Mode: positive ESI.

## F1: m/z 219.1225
# above 70% of base peak
113.061 [C6H9O2+]
# 10-30%
219.119, 114.063
# below 10%
202.097, 201.113 [C10H17O4+ (H2O lost)], 173.118 [C9H17O3+ (CH2O2 lost)], 173.097, 115.061, 105.091 [C5H13O2+]
Ion C10H19O5+, likely [M+H]+ of C10H18O5; structure open. tR 2.9 min.
Candidates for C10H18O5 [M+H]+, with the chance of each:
2-[2-(2-hydroxyethoxy)ethoxy]ethyl 2-methylprop-2-enoate, C=C(C)C(=O)OCCOCCOCCO, p=7%
O=C(OCCOCCOCCO)C1CC1 (in silico), p=4%
CC(=O)CCCC(=O)OCCOCCO (in silico), p=3%
none of these, p=86%

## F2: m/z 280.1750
# above 70% of base peak
113.060 [C6H9O2+]
# 30-70%
263.148 [C12H23O6+ (NH3 lost)]
# 10-30%
269.922, 264.154, 251.023, 217.213, 113.028, 97.066 [C6H9O+]
# below 10%
261.228, 251.093, 245.133, 227.121, 220.129, 205.086, 202.100, 199.065, 181.073, 133.090, 124.115, 114.937, 114.059, 113.091, 97.100 [C7H13+]
Ion C12H26NO6+, likely [M+NH4]+ of C12H22O6; structure open. tR 3.1 min.
Candidates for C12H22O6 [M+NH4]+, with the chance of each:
C=C(C)C(=O)OCCOCCOCCOCCO, p=15%
CC=CC(=O)OCCOCCOCCOCCO, p=8%
O=C(OCCOCCOCCOCCO)C1CC1 (in silico), p=5%
CC(=O)CCCC(=O)OCCOCCOCCO (in silico), p=3%
none of these, p=69%

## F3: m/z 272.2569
# above 70% of base peak
272.259 [precursor]
# 10-30%
255.232 [C16H31O2+ (NH3 lost)], 155.106, 97.101 [C7H13+]
# below 10%
254.243, 237.221 [C16H29O+ (H2O + NH3 lost)], 234.095, 139.107, 137.134 [C10H17+], 135.113, 109.101 [C8H13+]
Ion formula C16H34NO2+; adduct and structure open. tR 6.1 min.

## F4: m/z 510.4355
# above 70% of base peak
510.438 [precursor], 493.409 [C27H57O7+ (NH3 lost)]
# 30-70%
494.415, 283.174 [C12H27O7+]
# 10-30%
427.346, 374.816, 300.310, 299.293, 284.184, 177.142, 177.111, 133.084, 133.065 [C9H9O+], 117.093 [C6H13O2+], 97.103, 89.061
# below 10%
495.429, 495.392, 494.525, 494.352, 493.291, 405.380, 388.372, 356.177, 265.173, 240.163, 239.140, 221.141, 212.249, 195.123 [C8H19O5+], 178.116, 176.004, 151.096 [C6H15O4+], 141.165 [C10H21+], 139.150 [C10H19+], 113.130
Ion formula C27H60NO7+; adduct and structure open. This ion alone may not settle the call. tR 7.7 min.

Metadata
Sample origin: Homo sapiens
Instrument: maXis
Material: skin swab, lower back
Time: Week 6
Clinical group: healthy
Method: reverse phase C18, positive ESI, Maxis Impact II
Data set: Lululemon clothes study
Tags: clothes, beauty
